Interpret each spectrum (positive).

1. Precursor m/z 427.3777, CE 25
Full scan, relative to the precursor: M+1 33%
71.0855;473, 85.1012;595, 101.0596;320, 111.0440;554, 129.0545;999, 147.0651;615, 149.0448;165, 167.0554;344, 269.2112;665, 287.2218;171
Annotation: C26H51O4+; most likely C26H50O4 as [M+H]+. No structure assigned. Eluted at 724 s.
Annotated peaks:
  71.0855 = C5H11+
  85.1012 = C6H13+
  101.0596 = C5H9O2+
  111.0440 = C6H7O2+
  129.0545 = C6H9O3+
  147.0651 = C6H11O4+
  269.2112 = C16H29O3+ (C10H22O lost)
  287.2218 = C16H31O4+ (C10H20 lost)
Structure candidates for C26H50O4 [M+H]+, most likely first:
  bis(8-methylnonyl) hexanedioate, CC(C)CCCCCCCOC(=O)CCCCC(=O)OCCCCCCCC(C)C (21%)
  didecyl hexanedioate, CCCCCCCCCCOC(=O)CCCCC(=O)OCCCCCCCCCC (5%)
  CC(C)CCCC(C)CCOC(=O)CCCCC(=O)OCCC(C)CCCC(C)C (in silico) (4%)
  bis(5-methyl-2-propan-2-ylhexyl) hexanedioate, CC(C)CCC(COC(=O)CCCCC(=O)OCC(CCC(C)C)C(C)C)C(C)C (4%)
  bis(2-ethyloctyl) hexanedioate, CCCCCCC(CC)COC(=O)CCCCC(=O)OCC(CC)CCCCCC (4%)
  other (62%)

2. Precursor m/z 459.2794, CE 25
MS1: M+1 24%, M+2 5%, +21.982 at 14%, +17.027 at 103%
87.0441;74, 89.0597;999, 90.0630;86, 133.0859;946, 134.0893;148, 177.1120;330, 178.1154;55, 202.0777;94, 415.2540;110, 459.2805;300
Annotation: Tentative: decaethylene glycol (C20H42O11, [M+H]+), OCCOCCOCCOCCOCCOCCOCCOCCOCCOCCO, or a close isomer. Eluted at 729 s.
Annotated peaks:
  87.0441 = C4H7O2+
  89.0597 = C4H9O2+
  133.0859 = C6H13O3+
  177.1120 = C8H17O4+
  415.2540 = C18H39O10+ (C2H4O lost)
  459.2805 = C20H43O11+ (precursor)

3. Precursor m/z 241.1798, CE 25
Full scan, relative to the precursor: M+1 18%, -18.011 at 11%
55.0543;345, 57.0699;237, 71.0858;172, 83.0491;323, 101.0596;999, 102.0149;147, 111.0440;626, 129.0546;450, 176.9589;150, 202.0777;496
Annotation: Composition C14H25O3+; not identified further. Eluted at 731 s.
Annotated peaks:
  55.0543 = C4H7+ (C10H18O3 lost)
  57.0699 = C4H9+ (C10H16O3 lost)
  71.0858 = C5H11+ (C9H14O3 lost)
  83.0491 = C5H7O+ (C9H18O2 lost)
  101.0596 = C5H9O2+ (C9H16O lost)
  111.0440 = C6H7O2+ (C8H18O lost)
  129.0546 = C6H9O3+ (C8H16 lost)

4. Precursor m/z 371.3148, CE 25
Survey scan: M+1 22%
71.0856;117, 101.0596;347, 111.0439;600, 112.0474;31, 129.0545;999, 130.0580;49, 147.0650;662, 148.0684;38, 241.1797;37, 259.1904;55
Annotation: [M+H]+ of Di(2-ethylhexyl) adipate (C22H42O4); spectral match. CCCCC(CC)COC(=O)CCCCC(=O)OCC(CC)CCCC. Eluted at 733 s.
Annotated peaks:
  71.0856 = C5H11+
  101.0596 = C5H9O2+
  111.0439 = C6H7O2+
  129.0545 = C6H9O3+
  147.0650 = C6H11O4+
  241.1797 = C14H25O3+ from *C(=O)CCCCC(=O)OCC(CC)CCCC
  259.1904 = C14H27O4+ from *OC(=O)CCCCC(=O)OCC(CC)CCCC

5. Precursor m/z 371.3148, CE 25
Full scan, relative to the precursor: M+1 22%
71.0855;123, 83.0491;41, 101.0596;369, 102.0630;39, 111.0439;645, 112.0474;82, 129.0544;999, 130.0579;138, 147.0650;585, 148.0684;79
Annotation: C22H42O4, seen as [M+H]+. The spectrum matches Di(2-ethylhexyl) adipate, CCCCC(CC)COC(=O)CCCCC(=O)OCC(CC)CCCC (MSI level 2). Eluted at 733 s.
Annotated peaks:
  71.0855 = C5H11+
  83.0491 = C5H7O+
  101.0596 = C5H9O2+
  111.0439 = C6H7O2+
  129.0544 = C6H9O3+
  147.0650 = C6H11O4+

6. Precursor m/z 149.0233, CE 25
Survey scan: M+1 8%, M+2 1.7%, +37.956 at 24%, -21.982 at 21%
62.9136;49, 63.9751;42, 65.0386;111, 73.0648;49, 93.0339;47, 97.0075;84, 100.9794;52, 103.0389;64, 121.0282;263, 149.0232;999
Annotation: Composition C8H5O3+; not identified further. Eluted at 736 s.
Annotated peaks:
  65.0386 = C5H5+ (C3O3 lost)
  93.0339 = C6H5O+ (C2O2 lost)
  121.0282 = C7H5O2+ (CO lost)
  149.0232 = C8H5O3+ (precursor)

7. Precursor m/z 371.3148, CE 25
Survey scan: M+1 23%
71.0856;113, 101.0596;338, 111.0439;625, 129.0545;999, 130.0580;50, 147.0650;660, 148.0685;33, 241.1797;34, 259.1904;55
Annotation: [M+H]+, C22H42O4, CCCCC(CC)COC(=O)CCCCC(=O)OCC(CC)CCCC, Di(2-ethylhexyl) adipate [level 2]. Eluted at 741 s.
Annotated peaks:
  71.0856 = C5H11+
  101.0596 = C5H9O2+
  111.0439 = C6H7O2+
  129.0545 = C6H9O3+
  147.0650 = C6H11O4+
  241.1797 = C14H25O3+ from *C(=O)CCCCC(=O)OCC(CC)CCCC
  259.1904 = C14H27O4+ from *OC(=O)CCCCC(=O)OCC(CC)CCCC

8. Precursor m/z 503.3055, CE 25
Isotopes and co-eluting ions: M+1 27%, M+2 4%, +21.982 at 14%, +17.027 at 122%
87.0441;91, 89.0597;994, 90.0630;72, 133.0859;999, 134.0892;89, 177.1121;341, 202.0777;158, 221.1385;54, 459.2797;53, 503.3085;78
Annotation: C22H46O12, seen as [M+H]+. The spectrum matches undecaethylene glycol, OCCOCCOCCOCCOCCOCCOCCOCCOCCOCCOCCO (MSI level 2). Eluted at 743 s.
Annotated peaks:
  87.0441 = C4H7O2+
  89.0597 = C4H9O2+ from *CCOCCO
  133.0859 = C6H13O3+ from *CCOCCOCCO
  177.1121 = C8H17O4+ from *CCOCCOCCOCCO
  221.1385 = C10H21O5+ from *CCOCCOCCOCCOCCO
  503.3085 = C22H47O12+ (precursor)

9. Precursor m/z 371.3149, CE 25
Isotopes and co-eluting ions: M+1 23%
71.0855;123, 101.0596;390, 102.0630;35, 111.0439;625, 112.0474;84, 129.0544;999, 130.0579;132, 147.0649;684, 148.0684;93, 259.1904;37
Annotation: Di(2-ethylhexyl) adipate, C22H42O4, [M+H]+, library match (level 2). SMILES CCCCC(CC)COC(=O)CCCCC(=O)OCC(CC)CCCC. Eluted at 749 s.
Annotated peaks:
  71.0855 = C5H11+
  101.0596 = C5H9O2+
  111.0439 = C6H7O2+
  129.0544 = C6H9O3+
  147.0649 = C6H11O4+
  259.1904 = C14H27O4+ from *OC(=O)CCCCC(=O)OCC(CC)CCCC

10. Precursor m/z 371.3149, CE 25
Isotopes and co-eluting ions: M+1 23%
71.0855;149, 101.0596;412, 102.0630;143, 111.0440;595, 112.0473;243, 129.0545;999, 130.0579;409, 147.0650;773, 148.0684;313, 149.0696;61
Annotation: Formula C22H42O4, ion [M+H]+. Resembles Di(2-ethylhexyl) adipate (CCCCC(CC)COC(=O)CCCCC(=O)OCC(CC)CCCC) but not peak for peak; possibly an isomer. Eluted at 749 s.
Annotated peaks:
  71.0855 = C5H11+
  101.0596 = C5H9O2+
  111.0440 = C6H7O2+
  129.0545 = C6H9O3+
  147.0650 = C6H11O4+

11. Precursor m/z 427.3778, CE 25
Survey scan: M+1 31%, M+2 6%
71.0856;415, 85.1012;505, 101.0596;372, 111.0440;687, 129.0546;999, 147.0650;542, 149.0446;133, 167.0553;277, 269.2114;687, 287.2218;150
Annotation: C26H51O4+; most likely C26H50O4 as [M+H]+. No structure assigned. Eluted at 751 s.
Annotated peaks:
  71.0856 = C5H11+
  85.1012 = C6H13+
  101.0596 = C5H9O2+
  111.0440 = C6H7O2+
  129.0546 = C6H9O3+
  147.0650 = C6H11O4+
  269.2114 = C16H29O3+ (C10H22O lost)
  287.2218 = C16H31O4+ (C10H20 lost)
Structure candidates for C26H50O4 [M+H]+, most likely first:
  bis(8-methylnonyl) hexanedioate, CC(C)CCCCCCCOC(=O)CCCCC(=O)OCCCCCCCC(C)C (21%)
  didecyl hexanedioate, CCCCCCCCCCOC(=O)CCCCC(=O)OCCCCCCCCCC (5%)
  CC(C)CCCC(C)CCOC(=O)CCCCC(=O)OCCC(C)CCCC(C)C (in silico) (4%)
  bis(5-methyl-2-propan-2-ylhexyl) hexanedioate, CC(C)CCC(COC(=O)CCCCC(=O)OCC(CCC(C)C)C(C)C)C(C)C (4%)
  bis(2-ethyloctyl) hexanedioate, CCCCCCC(CC)COC(=O)CCCCC(=O)OCC(CC)CCCCCC (4%)
  other (62%)

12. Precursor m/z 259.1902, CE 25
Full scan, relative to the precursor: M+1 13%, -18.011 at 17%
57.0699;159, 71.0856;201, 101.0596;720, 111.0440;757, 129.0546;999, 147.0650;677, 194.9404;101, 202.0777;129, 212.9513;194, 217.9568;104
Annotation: C14H27O4+; most likely C14H26O4 as [M+H]+. No structure assigned. Eluted at 751 s.
Annotated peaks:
  57.0699 = C4H9+
  71.0856 = C5H11+ (C9H16O4 lost)
  101.0596 = C5H9O2+ (C9H18O2 lost)
  111.0440 = C6H7O2+ (C8H20O2 lost)
  129.0546 = C6H9O3+ (C8H18O lost)
  147.0650 = C6H11O4+ (C8H16 lost)
Structure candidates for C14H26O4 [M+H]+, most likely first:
  Mono(2-ethylhexyl) adipate, CCCCC(CC)COC(=O)CCCCC(=O)O (12%)
  Diisobutyl adipate, CC(C)COC(=O)CCCCC(=O)OCC(C)C (6%)
  dibutyladipate, CCCCOC(=O)CCCCC(=O)OCCCC (4%)
  other (78%)

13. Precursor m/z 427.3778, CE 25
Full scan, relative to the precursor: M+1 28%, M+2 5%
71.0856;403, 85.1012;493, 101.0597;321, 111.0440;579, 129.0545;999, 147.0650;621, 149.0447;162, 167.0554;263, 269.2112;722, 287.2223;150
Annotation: C26H51O4+; most likely C26H50O4 as [M+H]+. No structure assigned. Eluted at 760 s.
Annotated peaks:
  71.0856 = C5H11+
  85.1012 = C6H13+
  101.0597 = C5H9O2+
  111.0440 = C6H7O2+
  129.0545 = C6H9O3+
  147.0650 = C6H11O4+
  269.2112 = C16H29O3+ (C10H22O lost)
  287.2223 = C16H31O4+ (C10H20 lost)
Structure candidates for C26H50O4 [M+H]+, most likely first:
  bis(8-methylnonyl) hexanedioate, CC(C)CCCCCCCOC(=O)CCCCC(=O)OCCCCCCCC(C)C (21%)
  didecyl hexanedioate, CCCCCCCCCCOC(=O)CCCCC(=O)OCCCCCCCCCC (5%)
  CC(C)CCCC(C)CCOC(=O)CCCCC(=O)OCCC(C)CCCC(C)C (in silico) (4%)
  bis(5-methyl-2-propan-2-ylhexyl) hexanedioate, CC(C)CCC(COC(=O)CCCCC(=O)OCC(CCC(C)C)C(C)C)C(C)C (4%)
  bis(2-ethyloctyl) hexanedioate, CCCCCCC(CC)COC(=O)CCCCC(=O)OCC(CC)CCCCCC (4%)
  other (62%)

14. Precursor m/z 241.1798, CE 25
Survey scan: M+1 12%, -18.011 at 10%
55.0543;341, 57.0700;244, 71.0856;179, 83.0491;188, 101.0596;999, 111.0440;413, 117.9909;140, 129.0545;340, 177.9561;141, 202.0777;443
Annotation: Composition C14H25O3+; not identified further. Eluted at 761 s.
Annotated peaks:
  55.0543 = C4H7+ (C10H18O3 lost)
  57.0700 = C4H9+ (C10H16O3 lost)
  71.0856 = C5H11+ (C9H14O3 lost)
  83.0491 = C5H7O+ (C9H18O2 lost)
  101.0596 = C5H9O2+ (C9H16O lost)
  111.0440 = C6H7O2+ (C8H18O lost)
  129.0545 = C6H9O3+ (C8H16 lost)

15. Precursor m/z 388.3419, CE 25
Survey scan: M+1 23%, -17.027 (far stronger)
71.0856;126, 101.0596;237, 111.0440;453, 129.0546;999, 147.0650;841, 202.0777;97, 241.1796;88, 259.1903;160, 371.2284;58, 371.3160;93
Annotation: Di(2-ethylhexyl) adipate, CCCCC(CC)COC(=O)CCCCC(=O)OCC(CC)CCCC or a close isomer (C22H42O4, [M+NH4]+). Class: Fatty Acyls. Eluted at 761 s.
Annotated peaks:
  71.0856 = C5H11+
  101.0596 = C5H9O2+
  111.0440 = C6H7O2+
  129.0546 = C6H9O3+
  147.0650 = C6H11O4+
  259.1903 = C14H27O4+ (C8H19N lost)
  371.3160 = C22H43O4+ (NH3 lost)
Structure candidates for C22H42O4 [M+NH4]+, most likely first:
  Di(2-ethylhexyl) adipate, CCCCC(CC)COC(=O)CCCCC(=O)OCC(CC)CCCC (45%)
  other (55%)

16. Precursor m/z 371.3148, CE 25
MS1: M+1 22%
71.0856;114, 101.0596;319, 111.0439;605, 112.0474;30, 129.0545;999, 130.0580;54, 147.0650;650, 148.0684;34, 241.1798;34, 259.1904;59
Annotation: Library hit: Di(2-ethylhexyl) adipate; C22H42O4; [M+H]+; CCCCC(CC)COC(=O)CCCCC(=O)OCC(CC)CCCC. Eluted at 768 s.
Annotated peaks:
  71.0856 = C5H11+
  101.0596 = C5H9O2+
  111.0439 = C6H7O2+
  129.0545 = C6H9O3+
  147.0650 = C6H11O4+
  241.1798 = C14H25O3+ from *C(=O)CCCCC(=O)OCC(CC)CCCC
  259.1904 = C14H27O4+ from *OC(=O)CCCCC(=O)OCC(CC)CCCC

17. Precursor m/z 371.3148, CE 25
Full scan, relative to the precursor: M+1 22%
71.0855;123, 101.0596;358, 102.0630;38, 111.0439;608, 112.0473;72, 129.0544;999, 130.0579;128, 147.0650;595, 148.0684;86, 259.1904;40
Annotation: [M+H]+, C22H42O4, CCCCC(CC)COC(=O)CCCCC(=O)OCC(CC)CCCC, Di(2-ethylhexyl) adipate [level 2]. Eluted at 769 s.
Annotated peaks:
  71.0855 = C5H11+
  101.0596 = C5H9O2+
  111.0439 = C6H7O2+
  129.0544 = C6H9O3+
  147.0650 = C6H11O4+
  259.1904 = C14H27O4+ from *OC(=O)CCCCC(=O)OCC(CC)CCCC

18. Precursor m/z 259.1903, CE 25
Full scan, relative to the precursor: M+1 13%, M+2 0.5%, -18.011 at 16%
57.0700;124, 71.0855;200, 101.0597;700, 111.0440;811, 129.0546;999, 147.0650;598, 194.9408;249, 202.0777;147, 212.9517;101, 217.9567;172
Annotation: C14H27O4+; most likely C14H26O4 as [M+H]+. No structure assigned. Eluted at 769 s.
Annotated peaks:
  57.0700 = C4H9+
  71.0855 = C5H11+ (C9H16O4 lost)
  101.0597 = C5H9O2+ (C9H18O2 lost)
  111.0440 = C6H7O2+ (C8H20O2 lost)
  129.0546 = C6H9O3+ (C8H18O lost)
  147.0650 = C6H11O4+ (C8H16 lost)
Structure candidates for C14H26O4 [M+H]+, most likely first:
  Mono(2-ethylhexyl) adipate, CCCCC(CC)COC(=O)CCCCC(=O)O (12%)
  Diisobutyl adipate, CC(C)COC(=O)CCCCC(=O)OCC(C)C (6%)
  dibutyladipate, CCCCOC(=O)CCCCC(=O)OCCCC (4%)
  other (78%)

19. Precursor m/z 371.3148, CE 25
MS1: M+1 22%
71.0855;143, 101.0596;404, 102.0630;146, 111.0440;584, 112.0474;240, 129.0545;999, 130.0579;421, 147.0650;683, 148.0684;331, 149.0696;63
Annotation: Tentative: Di(2-ethylhexyl) adipate (C22H42O4, [M+H]+), CCCCC(CC)COC(=O)CCCCC(=O)OCC(CC)CCCC, or a close isomer. Eluted at 769 s.
Annotated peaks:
  71.0855 = C5H11+
  101.0596 = C5H9O2+
  111.0440 = C6H7O2+
  129.0545 = C6H9O3+
  147.0650 = C6H11O4+

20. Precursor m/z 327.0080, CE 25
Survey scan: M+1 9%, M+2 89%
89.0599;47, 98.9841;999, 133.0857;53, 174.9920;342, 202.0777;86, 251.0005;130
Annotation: Composition C9H19Cl3O4P+; not identified further. Eluted at 778 s.
Structure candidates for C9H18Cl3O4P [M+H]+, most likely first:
  Tris(1-chloro-2-propyl)phosphate, CC(CCl)OP(=O)(OC(C)CCl)OC(C)CCl (28%)
  bis(1-chloropropan-2-yl) 2-chloropropyl phosphate, CC(Cl)COP(=O)(OC(C)CCl)OC(C)CCl (5%)
  Tris(2-chloropropyl) phosphate, CC(Cl)COP(=O)(OCC(C)Cl)OCC(C)Cl (4%)
  other (63%)

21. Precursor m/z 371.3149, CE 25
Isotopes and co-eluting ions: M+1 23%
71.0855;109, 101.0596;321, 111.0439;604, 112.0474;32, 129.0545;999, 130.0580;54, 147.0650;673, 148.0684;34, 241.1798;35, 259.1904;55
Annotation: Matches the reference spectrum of Di(2-ethylhexyl) adipate. Formula C22H42O4, ion [M+H]+, structure CCCCC(CC)COC(=O)CCCCC(=O)OCC(CC)CCCC. Eluted at 779 s.
Annotated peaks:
  71.0855 = C5H11+
  101.0596 = C5H9O2+
  111.0439 = C6H7O2+
  129.0545 = C6H9O3+
  147.0650 = C6H11O4+
  241.1798 = C14H25O3+ from *C(=O)CCCCC(=O)OCC(CC)CCCC
  259.1904 = C14H27O4+ from *OC(=O)CCCCC(=O)OCC(CC)CCCC

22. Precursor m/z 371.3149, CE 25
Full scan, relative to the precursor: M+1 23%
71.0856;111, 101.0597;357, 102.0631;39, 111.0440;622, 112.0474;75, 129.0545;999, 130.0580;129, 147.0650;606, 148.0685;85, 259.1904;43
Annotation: Neutral formula C22H42O4 ([M+H]+); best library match Di(2-ethylhexyl) adipate, SMILES CCCCC(CC)COC(=O)CCCCC(=O)OCC(CC)CCCC. Eluted at 779 s.
Annotated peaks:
  71.0856 = C5H11+
  101.0597 = C5H9O2+
  111.0440 = C6H7O2+
  129.0545 = C6H9O3+
  147.0650 = C6H11O4+
  259.1904 = C14H27O4+ from *OC(=O)CCCCC(=O)OCC(CC)CCCC

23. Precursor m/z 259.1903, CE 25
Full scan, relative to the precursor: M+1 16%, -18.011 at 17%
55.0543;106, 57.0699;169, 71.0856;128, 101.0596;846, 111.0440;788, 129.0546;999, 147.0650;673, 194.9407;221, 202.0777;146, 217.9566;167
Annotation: Composition C14H27O4+; not identified further. Class: Fatty Acyls. Eluted at 780 s.
Annotated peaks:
  55.0543 = C4H7+
  57.0699 = C4H9+
  71.0856 = C5H11+ (C9H16O4 lost)
  101.0596 = C5H9O2+ (C9H18O2 lost)
  111.0440 = C6H7O2+ (C8H20O2 lost)
  129.0546 = C6H9O3+ (C8H18O lost)
  147.0650 = C6H11O4+ (C8H16 lost)

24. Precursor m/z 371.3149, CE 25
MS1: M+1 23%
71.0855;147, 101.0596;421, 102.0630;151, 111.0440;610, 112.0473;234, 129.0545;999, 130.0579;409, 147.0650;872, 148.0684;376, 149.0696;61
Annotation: Level 3: C22H42O4 | [M+H]+ | Di(2-ethylhexyl) adipate or isomer | CCCCC(CC)COC(=O)CCCCC(=O)OCC(CC)CCCC. Eluted at 780 s.
Annotated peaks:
  71.0855 = C5H11+
  101.0596 = C5H9O2+
  111.0440 = C6H7O2+
  129.0545 = C6H9O3+
  147.0650 = C6H11O4+

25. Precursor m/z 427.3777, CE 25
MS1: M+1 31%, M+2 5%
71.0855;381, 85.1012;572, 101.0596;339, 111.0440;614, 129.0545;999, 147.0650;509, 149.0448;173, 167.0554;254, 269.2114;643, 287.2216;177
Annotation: C26H51O4+; most likely C26H50O4 as [M+H]+. No structure assigned. Class: Fatty Acyls. Eluted at 781 s.
Annotated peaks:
  71.0855 = C5H11+
  85.1012 = C6H13+
  101.0596 = C5H9O2+
  111.0440 = C6H7O2+
  129.0545 = C6H9O3+
  147.0650 = C6H11O4+
  269.2114 = C16H29O3+ (C10H22O lost)
  287.2216 = C16H31O4+ (C10H20 lost)
Structure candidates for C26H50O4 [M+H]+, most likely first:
  bis(8-methylnonyl) hexanedioate, CC(C)CCCCCCCOC(=O)CCCCC(=O)OCCCCCCCC(C)C (21%)
  didecyl hexanedioate, CCCCCCCCCCOC(=O)CCCCC(=O)OCCCCCCCCCC (5%)
  CC(C)CCCC(C)CCOC(=O)CCCCC(=O)OCCC(C)CCCC(C)C (in silico) (4%)
  bis(5-methyl-2-propan-2-ylhexyl) hexanedioate, CC(C)CCC(COC(=O)CCCCC(=O)OCC(CCC(C)C)C(C)C)C(C)C (4%)
  bis(2-ethyloctyl) hexanedioate, CCCCCCC(CC)COC(=O)CCCCC(=O)OCC(CC)CCCCCC (4%)
  other (62%)

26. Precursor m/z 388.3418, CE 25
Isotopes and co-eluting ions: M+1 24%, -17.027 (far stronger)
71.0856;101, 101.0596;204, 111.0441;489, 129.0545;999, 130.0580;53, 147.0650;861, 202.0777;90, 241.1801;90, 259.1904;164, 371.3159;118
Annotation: Di(2-ethylhexyl) adipate, CCCCC(CC)COC(=O)CCCCC(=O)OCC(CC)CCCC or a close isomer (C22H42O4, [M+NH4]+). Eluted at 781 s.
Annotated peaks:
  71.0856 = C5H11+
  101.0596 = C5H9O2+
  111.0441 = C6H7O2+
  129.0545 = C6H9O3+
  147.0650 = C6H11O4+
  259.1904 = C14H27O4+ (C8H19N lost)
  371.3159 = C22H43O4+ (NH3 lost)
Structure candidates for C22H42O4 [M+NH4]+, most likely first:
  Di(2-ethylhexyl) adipate, CCCCC(CC)COC(=O)CCCCC(=O)OCC(CC)CCCC (45%)
  other (55%)

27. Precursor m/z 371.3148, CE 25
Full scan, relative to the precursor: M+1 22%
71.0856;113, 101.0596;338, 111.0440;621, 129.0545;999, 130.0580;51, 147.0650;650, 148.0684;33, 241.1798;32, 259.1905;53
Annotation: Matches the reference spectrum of Di(2-ethylhexyl) adipate. Formula C22H42O4, ion [M+H]+, structure O=C(CCCCC(=O)OCC(CC)CCCC)OCC(CC)CCCC. Eluted at 788 s.
Annotated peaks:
  71.0856 = C5H11+
  101.0596 = C5H9O2+
  111.0440 = C6H7O2+
  129.0545 = C6H9O3+
  147.0650 = C6H11O4+
  241.1798 = C14H25O3+ from *C(=O)CCCCC(=O)OCC(CC)CCCC
  259.1905 = C14H27O4+ from *OC(=O)CCCCC(=O)OCC(CC)CCCC

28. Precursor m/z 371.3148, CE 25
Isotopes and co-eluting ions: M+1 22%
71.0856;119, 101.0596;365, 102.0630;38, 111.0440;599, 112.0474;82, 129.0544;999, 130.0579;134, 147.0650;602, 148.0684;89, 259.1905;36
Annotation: C22H42O4, seen as [M+H]+. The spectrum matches Di(2-ethylhexyl) adipate, C(C)CCC(CC)COC(=O)CCCCC(=O)OCC(CC)CCCC (MSI level 2). Eluted at 789 s.
Annotated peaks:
  71.0856 = C5H11+
  101.0596 = C5H9O2+
  111.0440 = C6H7O2+
  129.0544 = C6H9O3+
  147.0650 = C6H11O4+
  259.1905 = C14H27O4+ from *OC(=O)CCCCC(=O)OCC(CC)CCCC

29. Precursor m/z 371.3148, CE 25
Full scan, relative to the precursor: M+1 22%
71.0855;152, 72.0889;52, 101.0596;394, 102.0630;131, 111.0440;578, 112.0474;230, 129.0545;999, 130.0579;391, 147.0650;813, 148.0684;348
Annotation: [M+H]+ of C22H42O4. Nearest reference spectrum Di(2-ethylhexyl) adipate, CCCCC(CC)COC(=O)CCCCC(=O)OCC(CC)CCCC; the fit is partial, so an isomer is as likely. Eluted at 789 s.
Annotated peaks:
  71.0855 = C5H11+
  101.0596 = C5H9O2+
  111.0440 = C6H7O2+
  129.0545 = C6H9O3+
  147.0650 = C6H11O4+

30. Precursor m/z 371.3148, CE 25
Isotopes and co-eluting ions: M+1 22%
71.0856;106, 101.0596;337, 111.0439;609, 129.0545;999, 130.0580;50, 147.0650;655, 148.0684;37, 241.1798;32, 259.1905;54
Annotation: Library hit: Di(2-ethylhexyl) adipate; C22H42O4; [M+H]+; CCCCC(CC)COC(=O)CCCCC(=O)OCC(CC)CCCC. Eluted at 797 s.
Annotated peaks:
  71.0856 = C5H11+
  101.0596 = C5H9O2+
  111.0439 = C6H7O2+
  129.0545 = C6H9O3+
  147.0650 = C6H11O4+
  241.1798 = C14H25O3+ from *C(=O)CCCCC(=O)OCC(CC)CCCC
  259.1905 = C14H27O4+ from *OC(=O)CCCCC(=O)OCC(CC)CCCC

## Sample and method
Organism or sample type: Homo sapiens
MS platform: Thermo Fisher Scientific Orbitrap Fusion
Material: breast milk
Extract: methanol
Clinical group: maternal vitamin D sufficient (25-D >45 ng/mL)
Sample: sample source: Maternal Breast Milk MS Ionization; vitamin d status: High; chromatography: Reversed phase; Phenomenex Luna C18 (100 mm x 1 mm, 3-micron, 100 angstrom Pore)
Study: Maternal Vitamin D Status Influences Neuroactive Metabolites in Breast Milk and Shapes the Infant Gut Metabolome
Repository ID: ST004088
